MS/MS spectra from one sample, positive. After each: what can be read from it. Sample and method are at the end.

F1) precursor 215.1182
57.034[167] (C3H5O+); 69.070[159] (C5H9+); 81.070[235] (C6H9+); 91.054[434] (C7H7+); 93.070[155] (C7H9+)
95.086[592] (C7H11+); 97.065[1023] (C6H9O+); 99.044[288]; 105.070[200] (C8H9+); 109.102[511]
118.065[376] (C8H8N+ loss of C5H7NO); 121.101[289] (C9H13+ loss of C4H2N2O); 123.081[1361]; 137.096[258] (C9H13O+ loss of C4H2N2); 141.092[141]
148.901[160]; 151.148[676]; 155.107[189]; 177.031[170]; 181.974[140]
215.118[9999] (C13H15N2O+ (precursor))
Interpretation: C13H15N2O+; most likely C13H14N2O as [M+H]+. No structure assigned. Elutes at 4.2 min.
Possible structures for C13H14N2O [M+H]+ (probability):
17% 4-benzylidene-2-propan-2-yl-1H-imidazol-5-one, CC(C)C1=NC(=Cc2ccccc2)C(=O)N1
6% 4-benzylidene-2-propyl-1H-imidazol-5-one, CCCC1=NC(=Cc2ccccc2)C(=O)N1
77% not listed

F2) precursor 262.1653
57.034[1495] (C3H5O+); 59.050[947] (C3H7O+); 81.070[615] (C6H9+); 84.081[913]; 97.065[795] (C6H9O+)
99.081[2956] (C6H11O+); 101.060[2680] (C5H9O2+); 107.086[631] (C8H11+); 109.065[3017] (C7H9O+); 113.060[1354] (C6H9O2+)
121.102[1728] (C9H13+); 123.081[3130]; 127.076[2151] (C7H11O2+); 131.050[9999] (C9H7O+); 132.053[607]
139.112[568] (C9H15O+); 159.118[737]; 167.107[837] (C10H15O2+ loss of C2H9NO3); 169.086[8080] (C9H13O3+ loss of C3H11NO2); 181.123[749] (C11H17O2+ loss of CH7NO3)
201.164[668]; 229.132[700]
Interpretation: C12H24NO5+; most likely C12H20O5 as [M+NH4]+. No structure assigned. Elutes at 4.2 min.

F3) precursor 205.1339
51.077[165]; 54.949[177]; 73.077[200] (C3H9N2+); 109.065[1404] (C7H9O+ loss of C5H8N2); 123.081[505]
132.171[211]; 141.091[252]; 169.086[865]; 177.139[231] (C11H17N2+ loss of CO); 205.134[9999] (C12H17N2O+ (precursor))
Interpretation: Composition C12H17N2O+; not identified further. Elutes at 4.2 min.
Possible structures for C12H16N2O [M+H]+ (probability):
15% N-Methylcytisine, CN1CC2CC(C1)c1cccc(=O)n1C2
85% not listed

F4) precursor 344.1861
89.060[224]; 97.065[251]; 99.044[328]; 105.034[530] (C7H5O+); 123.081[248]
125.060[300]; 163.076[835] (C10H11O2+); 301.168[270]; 316.154[344]; 316.191[9711] (C19H26NO3+ loss of CO)
317.194[787]; 344.186[9999] (C20H26NO4+ (precursor))
Interpretation: Composition C20H26NO4+; not identified further. Elutes at 4.2 min.

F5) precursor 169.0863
67.055[355]; 69.034[396]; 79.054[438] (C6H7+ loss of C3H6O3); 81.070[2956] (C6H9+ loss of C3H4O3); 85.029[998] (C4H5O2+ loss of C5H8O)
92.950[354]; 95.086[973] (C7H11+ loss of C2H2O3); 99.081[676] (C6H11O+ loss of C3H2O2); 107.086[474] (C8H11+ loss of CH2O3); 109.065[9999] (C7H9O+ loss of C2H4O2)
109.102[869]; 110.069[382]; 111.044[3562] (C6H7O2+ loss of C3H6O); 111.081[547] (C7H11O+ loss of C2H2O2); 123.081[4484]
123.117[705]; 127.076[2064] (C7H11O2+ loss of C2H2O); 128.020[580]; 146.030[809]; 151.075[914] (C9H11O2+ loss of H2O)
151.112[421]; 169.087[3112] (C9H13O3+ (precursor))
Interpretation: Composition C9H13O3+; not identified further. Elutes at 4.2 min.

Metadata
Sample origin: Homo sapiens
Instrument: Q Exactive
Sample metadata: method: C18 LC-MS/MS positive mode DDA, Q Exactive; treatment: peroxymonosulfate bleaching; material: tooth crown (enamel and dentin)
Project: phase 3 300 human teeth samples
Repository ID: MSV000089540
